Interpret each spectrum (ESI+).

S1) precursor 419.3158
57.0701   42 [C4H9+]
71.0856   100 [C5H11+]
85.1014   59 [C6H13+]
127.1481   7 [C9H19+]
149.0234   80 [C8H5O3+]
167.0342   6 [C8H7O4+]
What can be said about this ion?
Ion formula C26H43O4+; adduct and structure open. Estimated probability 1.00. Observed at 0.4 min.

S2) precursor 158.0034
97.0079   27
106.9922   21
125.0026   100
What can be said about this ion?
Unknown. Observed at 0.6 min.

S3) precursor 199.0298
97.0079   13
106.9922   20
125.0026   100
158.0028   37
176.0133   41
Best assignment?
Not annotated. Observed at 0.6 min.

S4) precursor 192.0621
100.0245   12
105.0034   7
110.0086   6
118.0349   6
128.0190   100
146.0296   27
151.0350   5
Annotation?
Not annotated. Observed at 0.6 min.

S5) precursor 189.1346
60.0558   79
70.0651   99 [C4H8N+]
72.0807   4
84.0809   3
88.9527   3
112.0871   8 [C5H10N3+]
130.0862   90 [C6H12NO2+ (piece *CCCC(N)C(=O)OC)]
148.0272   4
157.1082   3 [C6H13N4O+]
172.1078   29 [C7H14N3O2+]
189.1344   100 [C7H17N4O2+ (precursor)]
What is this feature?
[M+H]+, C7H16N4O2, COC(=O)C(N)CCCN=C(N)N, Arginine methyl ester [level 2] No standard was run, so an isomer is possible. Observed at 0.6 min.

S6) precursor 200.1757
72.0808   48 [C4H10N+]
85.0761   5 [C4H9N2+]
90.9768   19
129.1022   89 [C6H13N2O+]
156.1494   3
200.1754   100 [C10H22N3O+ (precursor)]
Which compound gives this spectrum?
Ion formula C10H22N3O+; adduct and structure open. Estimated probability 0.97. Observed at 0.7 min.

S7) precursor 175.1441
58.0653   100 [C3H8N+]
70.0652   4
72.0808   18 [C4H10N+]
84.0809   11 [C5H10N+]
118.0864   90 [C5H12NO2+]
144.1019   9 [C7H14NO2+]
158.1176   5 [C8H16NO2+]
175.1439   56 [C8H19N2O2+ (precursor)]
What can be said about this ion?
Likely formula C8H18N2O2 ([M+H]+, ion C8H19N2O2+). Estimated probability 0.93. Observed at 0.7 min.

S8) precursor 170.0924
72.0808   20 [C4H10N+]
83.0605   3
99.0919   32 [C5H11N2+]
101.0254   4
110.0715   100 [C5H8N3+]
119.0361   4
128.0192   7
129.0203   30
146.0300   3
147.0311   18
170.0925   32 [C7H12N3O2+ (precursor)]
What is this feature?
Likely formula C7H11N3O2 ([M+H]+, ion C7H12N3O2+). Estimated probability 0.95. Observed at 0.7 min.

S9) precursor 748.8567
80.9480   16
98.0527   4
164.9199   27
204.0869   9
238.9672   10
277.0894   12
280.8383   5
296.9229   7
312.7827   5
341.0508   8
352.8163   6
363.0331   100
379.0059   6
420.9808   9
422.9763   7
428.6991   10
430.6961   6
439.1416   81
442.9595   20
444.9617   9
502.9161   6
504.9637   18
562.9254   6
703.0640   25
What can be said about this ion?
Not annotated. Observed at 0.7 min.

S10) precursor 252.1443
86.0965   2
104.1073   77 [C5H14NO+]
126.0550   3
132.1018   14 [C6H14NO2+]
216.0866   2
234.0967   3
252.1445   100 [C10H22NO6+ (precursor)]
Identity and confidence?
Tentative composition C10H22NO6+. Estimated probability 0.80. Observed at 0.7 min.

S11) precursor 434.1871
57.0337   16 [C3H5O+]
61.0286   21 [C2H5O2+]
73.0284   11 [C3H5O2+]
75.0441   21 [C3H7O2+]
85.0285   54 [C4H5O2+]
91.0392   72 [C3H7O3+]
93.0549   89 [C3H9O3+]
97.0287   24 [C5H5O2+]
115.0391   4 [C5H7O3+]
127.0390   40 [C6H7O3+]
145.0496   59 [C6H9O4+]
163.0600   100 [C6H11O5+]
244.0785   4
255.1076   25 [C9H19O8+]
258.0951   5
Identity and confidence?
Likely formula C15H28O13 ([M+NH4]+, ion C15H32NO13+). Estimated probability 0.99. Observed at 0.8 min.
Structure candidates for C15H28O13 [M+NH4]+, most likely first: OCC(O)COC1OC(COC2OC(CO)C(O)C(O)C2O)C(O)C(O)C1O: 9%; OCC1OC(OCC(O)COC2OC(CO)C(O)C(O)C2O)C(O)C(O)C1O: 5%; 2-(D-glucopyranosyloxy)-3-hydroxypropyl D-galactopyranoside, OCC(COC1OC(CO)C(O)C(O)C1O)OC1OC(CO)C(O)C(O)C1O: 4%; something else: 82%

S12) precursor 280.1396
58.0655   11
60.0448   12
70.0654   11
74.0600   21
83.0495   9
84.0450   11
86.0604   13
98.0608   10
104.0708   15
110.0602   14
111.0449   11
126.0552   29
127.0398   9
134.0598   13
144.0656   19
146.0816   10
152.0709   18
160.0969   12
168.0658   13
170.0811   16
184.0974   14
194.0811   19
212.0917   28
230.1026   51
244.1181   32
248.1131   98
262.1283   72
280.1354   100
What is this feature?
Not annotated. Observed at 0.9 min.

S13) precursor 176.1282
56.0497   4 [C3H6N+]
60.0809   4 [C3H10N+]
74.0601   7 [C3H8NO+]
84.0445   39 [C4H6NO+]
85.0285   10 [C4H5O2+]
98.0603   7 [C5H8NO+]
102.0552   13 [C4H8NO2+]
116.0708   42 [C5H10NO2+]
117.0547   76 [C5H9O3+]
118.0863   8 [C5H12NO2+]
125.0025   8
130.0862   3 [C6H12NO2+]
144.0655   23
144.1019   4 [C7H14NO2+]
158.0811   7
159.0651   5
176.1279   100 [C8H18NO3+ (precursor)]
What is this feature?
Ion formula C8H18NO3+; adduct and structure open. Estimated probability 1.00. Observed at 1.0 min.
Structure candidates for C8H18NO3 [M]+, most likely first: [(2R)-2-hydroxy-4-methoxy-4-oxobutyl]-trimethylazanium, COC(=O)CC(O)C[N+](C)(C)C: 47%; something else: 53%

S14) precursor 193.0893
57.0337   15 [C3H5O+]
61.0286   5 [C2H5O2+]
71.0492   13 [C4H7O+]
99.0443   5 [C5H7O2+]
103.0393   16 [C4H7O3+]
113.0599   6 [C6H9O2+]
131.0702   100 [C6H11O3+]
146.0601   5
193.0897   4 [C8H17O3S+ (precursor)]
What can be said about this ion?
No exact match. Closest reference: a known compound, C[S+](C)CCC(O)CC(=O)[O-] ([M+H]+ 179.0736), shifted by +14.0157 (+CH2). Ion C8H17O3S+, neutral C8H16O3S. Reads as one more CH2 (methylated form or homolog). The link is tentative. Observed at 1.0 min.

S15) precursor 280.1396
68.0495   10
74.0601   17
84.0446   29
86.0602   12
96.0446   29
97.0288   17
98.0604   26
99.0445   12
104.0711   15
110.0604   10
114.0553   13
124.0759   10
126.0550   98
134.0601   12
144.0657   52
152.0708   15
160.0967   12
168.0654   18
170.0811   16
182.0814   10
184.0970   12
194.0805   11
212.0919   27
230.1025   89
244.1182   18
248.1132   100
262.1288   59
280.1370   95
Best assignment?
Unassigned. Observed at 1.0 min.

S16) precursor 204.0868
84.0445   9 [C4H6NO+]
96.0446   8 [C5H6NO+]
97.0287   4
98.0603   9 [C5H8NO+]
109.0286   3
126.0550   32 [C6H8NO2+]
127.0390   3
127.0948   5
138.0548   100 [C7H8NO2+]
144.0655   33 [C6H10NO3+]
168.0654   17 [C8H10NO3+]
186.0759   10 [C8H12NO4+]
204.0866   5 [C8H14NO5+ (precursor)]
Which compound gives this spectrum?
Ion formula C8H14NO5+; adduct and structure open. Class: Organooxygen compounds. Possibly formed in the source. Estimated probability 1.00. Observed at 1.1 min.

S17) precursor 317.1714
72.0808   1 [C4H10N+]
84.0807   1 [C5H10N+]
128.0706   1 [C6H10NO2+]
129.1022   1 [C6H13N2O+]
184.0838   2
185.0924   1 [C8H13N2O3+]
187.0569   1
198.0996   1
199.1072   2 [C9H15N2O3+]
213.0869   1 [C9H13N2O4+]
214.0707   1 [C9H12NO5+]
227.1041   1
229.1180   1
242.1259   3 [C11H18N2O4+•]
243.1336   5 [C11H19N2O4+]
244.1058   9 [C10H16N2O5+•]
245.0904   3 [C10H15NO6+•]
255.0972   1 [C11H15N2O5+]
257.1132   3 [C11H17N2O5+]
258.1211   4 [C11H18N2O5+•]
271.0102   2
271.1300   3 [C12H19N2O5+]
284.1372   1
285.0571   1
289.0208   1
302.1139   1
302.1474   21 [C13H22N2O6+•]
317.1708   100 [C14H25N2O6+ (precursor)]
Which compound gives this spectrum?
Likely formula C14H24N2O6 ([M+H]+, ion C14H25N2O6+). Estimated probability 0.97. Observed at 1.1 min.

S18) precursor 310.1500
56.0498   9 [C3H6N+]
57.0337   17 [C3H5O+]
60.0446   3
74.0601   42 [C3H8NO+]
75.0442   4
85.0285   4 [C4H5O2+]
87.0443   7 [C4H7O2+]
98.0604   9 [C5H8NO+]
103.0393   36 [C4H7O3+]
116.0708   12 [C5H10NO2+]
130.0862   26 [C6H12NO2+]
144.0656   20 [C6H10NO3+]
146.0807   4
148.0968   47 [C6H14NO3+]
158.0812   100 [C7H12NO3+]
218.1025   63 [C9H16NO5+]
260.1125   6 [C11H18NO6+]
274.1271   4
278.1236   13 [C11H20NO7+]
292.1391   11 [C12H22NO7+]
310.1492   68 [C12H24NO8+ (precursor)]
Identity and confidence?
Ion formula C12H24NO8+; adduct and structure open. Estimated probability 0.97. Observed at 1.1 min.

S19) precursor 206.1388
59.0493   9 [C3H7O+]
73.0648   5 [C4H9O+]
74.0601   12 [C3H8NO+]
75.0441   12 [C3H7O2+]
84.0445   5 [C4H6NO+]
84.0809   9 [C5H10N+]
86.0602   4 [C4H8NO+]
87.0442   5 [C4H7O2+]
88.0758   14 [C4H10NO+]
98.0603   43 [C5H8NO+]
100.0759   5 [C5H10NO+]
101.0600   9 [C5H9O2+]
102.0553   6 [C4H8NO2+]
112.0759   18 [C6H10NO+]
114.0551   7
114.0915   6 [C6H12NO+]
116.0708   21 [C5H10NO2+]
126.0550   4 [C6H8NO2+]
128.0706   7 [C6H10NO2+]
132.0654   5 [C5H10NO3+]
132.1018   6 [C6H14NO2+]
142.0862   29 [C7H12NO2+]
147.0651   7 [C6H11O4+]
156.0653   6
156.1020   4 [C8H14NO2+]
174.0766   7
174.1123   46 [C8H16NO3+]
206.1386   100 [C9H20NO4+ (precursor)]
What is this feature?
Ion formula C9H20NO4+; adduct and structure open. Estimated probability 1.00. Observed at 1.1 min.

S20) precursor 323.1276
56.0497   12 [C3H6N+]
84.0445   9 [C4H6NO+]
88.0395   100 [C3H6NO2+]
116.0708   25 [C5H10NO2+]
144.0655   5 [C6H10NO3+]
163.0423   20 [C6H11O3S+]
180.0687   88 [C6H14NO3S+]
182.0813   7 [C9H12NO3+]
242.1022   4
259.1290   9 [C11H19N2O5+]
323.1262   12 [C12H23N2O6S+ (precursor)]
Annotation?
Likely formula C12H22N2O6S ([M+H]+, ion C12H23N2O6S+). Class: Carboxylic acids and derivatives. Estimated probability 0.98. Observed at 1.1 min.
Structure candidates for C12H22N2O6S [M+H]+, most likely first: COC(=O)C(N)CCC(=O)NC(CC[S+](C)[O-])C(=O)OC (in silico): 12%; something else: 88%

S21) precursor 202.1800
62.0602   11 [C2H8NO+]
85.0648   2 [C5H9O+]
88.0394   1
102.0916   31 [C5H12NO+]
110.0602   1
111.0442   1
123.1168   2 [C9H15+]
128.0706   3
142.0862   5
146.1175   1 [C7H16NO2+]
170.0807   2
202.1798   100 [C11H24NO2+ (precursor)]
Annotation?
Formula C11H23NO2, ion [M+H]+. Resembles 4-Hydroxy-1-(2-hydroxyethyl)-2,2,6,6-tetramethylpiperidine (C1C(O)CC(C)(C)N(CCO)C1(C)C) but not peak for peak; possibly an isomer. Observed at 1.1 min.

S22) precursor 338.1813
58.0654   33 [C3H8N+]
74.0601   14 [C3H8NO+]
83.0494   6 [C5H7O+]
84.0446   8 [C4H6NO+]
85.0286   9 [C4H5O2+]
86.0604   6 [C4H8NO+]
87.0443   14 [C4H7O2+]
88.0759   19 [C4H10NO+]
93.0551   7 [C3H9O3+]
98.0604   15 [C5H8NO+]
102.0552   7 [C4H8NO2+]
110.0602   7 [C6H8NO+]
114.0918   7 [C6H12NO+]
116.0710   6 [C5H10NO2+]
118.0865   13 [C5H12NO2+]
130.0863   40 [C6H12NO2+]
132.1019   9 [C6H14NO2+]
142.0864   10 [C7H12NO2+]
144.1019   13 [C7H14NO2+]
160.0969   75 [C7H14NO3+]
174.1125   28 [C8H16NO3+]
192.1231   7 [C8H18NO4+]
204.1229   8 [C9H18NO4+]
236.0622   6
288.1452   12 [C13H22NO6+]
306.1551   59 [C13H24NO7+]
320.1710   29 [C14H26NO7+]
338.1824   100 [C14H28NO8+ (precursor)]
Identity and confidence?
Ion formula C14H28NO8+; adduct and structure open. Estimated probability 0.99. Observed at 1.1 min.

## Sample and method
Listed for the study as a whole: environmental samples, Synechococcus
MS platform: Q Exactive
Sample: method: positive mode, Q Exactive, MS2 DDA; material: marine DOM extract with 45 ug/mL algae extract added
Title: DOM LCMS Interlab Ring Trial - Lab 2
Accession: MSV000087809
